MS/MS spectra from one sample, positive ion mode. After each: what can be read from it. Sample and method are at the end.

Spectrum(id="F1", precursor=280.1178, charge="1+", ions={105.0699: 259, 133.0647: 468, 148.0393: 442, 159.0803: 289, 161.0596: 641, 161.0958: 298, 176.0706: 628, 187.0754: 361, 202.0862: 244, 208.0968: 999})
Composition C14H18NO5+; not identified further. Confidence 0.99. RT = 119 s.
Peaks: 105.0699 C8H9+; 133.0647 C9H9O+; 148.0393 C8H6NO2+; 159.0803 C11H11O+; 161.0596 C10H9O2+; 161.0958 C11H13O+; 176.0706 C10H10NO2+; 187.0754 C12H11O2+ (loss of C2H7NO3); 202.0862 C12H12NO2+ (loss of C2H6O3); 208.0968 C11H14NO3+ (loss of C3H4O2)
Candidates, with the chance of each: C=C1C(O)C2(C(=O)N1OC)C(=CCC)C=CC(=O)C2O as [M+H]+, p=32%; CCC=C1C=CC(=O)C(O)C12C(=O)N(OC)C1(C)OC21 as [M+H]+, p=8%; CC=CC1C=CC(=O)C(O)C12C(=O)N(OC)C(C)(O)C2O as [M+H-H2O]+, p=4%; none of these, p=56%

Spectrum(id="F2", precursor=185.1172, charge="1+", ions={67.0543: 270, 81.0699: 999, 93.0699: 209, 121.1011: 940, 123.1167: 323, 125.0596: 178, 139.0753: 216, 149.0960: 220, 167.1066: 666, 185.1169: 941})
C10H17O3+; most likely C10H16O3 as [M+H]+. No structure assigned. Confidence 0.93. RT = 120 s.
Peaks: 67.0543 C5H7+; 81.0699 C6H9+; 93.0699 C7H9+ (loss of C3H8O3); 121.1011 C9H13+ (loss of CH2O2 + H2O); 123.1167 C9H15+ (loss of CH2O3); 125.0596 C7H9O2+ (loss of C3H8O); 139.0753 C8H11O2+ (loss of C2H6O); 149.0960 C10H13O+ (loss of 2 H2O); 167.1066 C10H15O2+ (loss of H2O); 185.1169 C10H17O3+ (precursor)

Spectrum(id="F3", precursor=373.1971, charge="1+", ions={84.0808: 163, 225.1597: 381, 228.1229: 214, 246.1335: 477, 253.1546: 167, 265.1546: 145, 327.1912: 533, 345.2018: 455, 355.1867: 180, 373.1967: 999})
Composition C17H29N2O7+; not identified further. Confidence 0.99. RT = 122 s.
Peaks: 84.0808 C5H10N+; 225.1597 C12H21N2O2+; 228.1229 C11H18NO4+; 246.1335 C11H20NO5+; 253.1546 C13H21N2O3+; 265.1546 C14H21N2O3+; 327.1912 C16H27N2O5+ (loss of CH2O2); 345.2018 C16H29N2O6+ (loss of CO); 355.1867 C17H27N2O6+ (loss of H2O); 373.1967 C17H29N2O7+ (precursor)

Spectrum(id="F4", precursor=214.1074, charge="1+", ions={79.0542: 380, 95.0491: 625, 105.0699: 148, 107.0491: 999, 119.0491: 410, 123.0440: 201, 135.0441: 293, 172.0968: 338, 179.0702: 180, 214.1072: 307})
Composition C10H16NO4+; not identified further. Confidence 1.00. RT = 122 s.
Peaks: 79.0542 C6H7+; 95.0491 C6H7O+; 105.0699 C8H9+; 107.0491 C7H7O+; 119.0491 C8H7O+ (loss of C2H9NO3); 123.0440 C7H7O2+ (loss of C3H9NO2); 135.0441 C8H7O2+ (loss of C2H9NO2); 172.0968 C8H14NO3+ (loss of C2H2O); 179.0702 C10H11O3+ (loss of H2O + NH3); 214.1072 C10H16NO4+ (precursor)

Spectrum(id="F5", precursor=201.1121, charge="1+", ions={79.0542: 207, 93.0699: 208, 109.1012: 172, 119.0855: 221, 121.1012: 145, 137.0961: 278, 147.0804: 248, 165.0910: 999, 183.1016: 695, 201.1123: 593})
Composition C10H17O4+; not identified further. Confidence 0.99. RT = 124 s.
Peaks: 79.0542 C6H7+; 93.0699 C7H9+; 109.1012 C8H13+ (loss of C2H4O4); 119.0855 C9H11+ (loss of CH6O4); 121.1012 C9H13+ (loss of CH4O4); 137.0961 C9H13O+ (loss of CH2O2 + H2O); 147.0804 C10H11O+ (loss of 3 H2O); 165.0910 C10H13O2+ (loss of 2 H2O); 183.1016 C10H15O3+ (loss of H2O); 201.1123 C10H17O4+ (precursor)

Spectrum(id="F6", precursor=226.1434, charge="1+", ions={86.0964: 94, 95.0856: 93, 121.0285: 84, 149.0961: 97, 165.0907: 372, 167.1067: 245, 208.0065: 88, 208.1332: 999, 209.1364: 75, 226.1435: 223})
C12H20NO3+; most likely C12H19NO3 as [M+H]+. No structure assigned. Confidence 0.77. RT = 125 s.
Peaks: 86.0964 C5H12N+; 95.0856 C7H11+; 121.0285 C7H5O2+; 149.0961 C10H13O+ (loss of C2H7NO2); 165.0907 C10H13O2+ (loss of C2H7NO); 167.1067 C10H15O2+ (loss of C2H5NO); 208.1332 C12H18NO2+ (loss of H2O); 226.1435 C12H20NO3+ (precursor)

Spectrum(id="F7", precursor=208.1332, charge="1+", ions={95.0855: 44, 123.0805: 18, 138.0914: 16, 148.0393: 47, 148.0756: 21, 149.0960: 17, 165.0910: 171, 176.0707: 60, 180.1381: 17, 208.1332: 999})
Composition C12H18NO2+; not identified further. Confidence 0.99. RT = 125 s.
Peaks: 95.0855 C7H11+; 123.0805 C8H11O+ (loss of C4H7NO); 138.0914 C8H12NO+ (loss of C4H6O); 148.0756 C9H10NO+ (loss of C3H8O); 149.0960 C10H13O+ (loss of C2H5NO); 165.0910 C10H13O2+ (loss of C2H5N); 180.1381 C11H18NO+ (loss of CO); 208.1332 C12H18NO2+ (precursor)

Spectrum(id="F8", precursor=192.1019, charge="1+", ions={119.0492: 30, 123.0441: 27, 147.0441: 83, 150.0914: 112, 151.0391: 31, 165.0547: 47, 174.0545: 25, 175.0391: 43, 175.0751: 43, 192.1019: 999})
Composition C11H14NO2+; not identified further. Confidence 0.97. RT = 127 s.
Peaks: 119.0492 C8H7O+ (loss of C3H7NO); 123.0441 C7H7O2+ (loss of C4H7N); 147.0441 C9H7O2+ (loss of C2H7N); 150.0914 C9H12NO+ (loss of C2H2O); 175.0751 C11H11O2+ (loss of NH3); 192.1019 C11H14NO2+ (precursor)

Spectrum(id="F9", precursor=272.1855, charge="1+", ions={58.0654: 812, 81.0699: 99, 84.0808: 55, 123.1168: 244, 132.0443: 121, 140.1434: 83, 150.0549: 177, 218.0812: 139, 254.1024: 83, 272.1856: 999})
C14H26NO4+; most likely C14H25NO4 as [M+H]+. No structure assigned. Confidence 0.95. RT = 127 s.
Peaks: 58.0654 C3H8N+; 81.0699 C6H9+; 84.0808 C5H10N+; 123.1168 C9H15+; 132.0443 C8H6NO+; 140.1434 C9H18N+; 272.1856 C14H26NO4+ (precursor)
Candidates for C14H25NO4 [M+H]+, with the chance of each: CC1(C)CC(OC(=O)CCCC(=O)O)CC(C)(C)N1, p=19%; COC(=O)CCC(=O)OC1CC(C)(C)NC(C)(C)C1, p=19%; CC(CC(=O)OC1CC(C)(C)NC(C)(C)C1)C(=O)O, p=4%; none of these, p=58%

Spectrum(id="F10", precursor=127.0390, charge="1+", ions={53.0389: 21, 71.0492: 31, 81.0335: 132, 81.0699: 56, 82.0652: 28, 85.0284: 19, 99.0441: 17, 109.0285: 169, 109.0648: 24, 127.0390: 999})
Composition C6H7O3+; not identified further. Confidence 1.00. RT = 128 s.
Peaks: 53.0389 C4H5+ (loss of C2H2O3); 71.0492 C4H7O+ (loss of C2O2); 81.0335 C5H5O+ (loss of CH2O2); 85.0284 C4H5O2+ (loss of C2H2O); 99.0441 C5H7O2+ (loss of CO); 109.0285 C6H5O2+ (loss of H2O); 127.0390 C6H7O3+ (precursor)

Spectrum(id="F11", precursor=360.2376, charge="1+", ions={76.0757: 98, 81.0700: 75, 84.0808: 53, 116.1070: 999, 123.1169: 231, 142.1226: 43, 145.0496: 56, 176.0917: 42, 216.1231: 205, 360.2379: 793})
C18H34NO6+; most likely C18H33NO6 as [M+H]+. No structure assigned. Confidence 0.95. RT = 129 s.
Peaks: 76.0757 C3H10NO+; 81.0700 C6H9+; 84.0808 C5H10N+; 116.1070 C6H14NO+; 123.1169 C9H15+; 142.1226 C8H16NO+; 145.0496 C6H9O4+; 176.0917 C7H14NO4+; 216.1231 C10H18NO4+; 360.2379 C18H34NO6+ (precursor)

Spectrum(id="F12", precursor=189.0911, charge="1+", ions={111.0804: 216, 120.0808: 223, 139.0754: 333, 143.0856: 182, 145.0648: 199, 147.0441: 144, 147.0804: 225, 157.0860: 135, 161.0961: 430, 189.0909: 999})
The ion is best explained as C12H13O2+. RT = 131 s.
Peaks: 139.0754 C8H11O2+ (loss of C4H2); 143.0856 C11H11+ (loss of CH2O2); 145.0648 C10H9O+ (loss of C2H4O); 147.0441 C9H7O2+ (loss of C3H6); 147.0804 C10H11O+ (loss of C2H2O); 161.0961 C11H13O+ (loss of CO); 189.0909 C12H13O2+ (precursor)

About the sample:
Acquired on: Q Exactive
Preparation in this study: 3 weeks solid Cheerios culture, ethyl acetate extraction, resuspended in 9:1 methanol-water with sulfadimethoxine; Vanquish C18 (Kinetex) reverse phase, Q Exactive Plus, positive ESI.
Run type: pooled QC
Method: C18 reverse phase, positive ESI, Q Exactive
Project: Chemical and Genetic Fungal Diversity
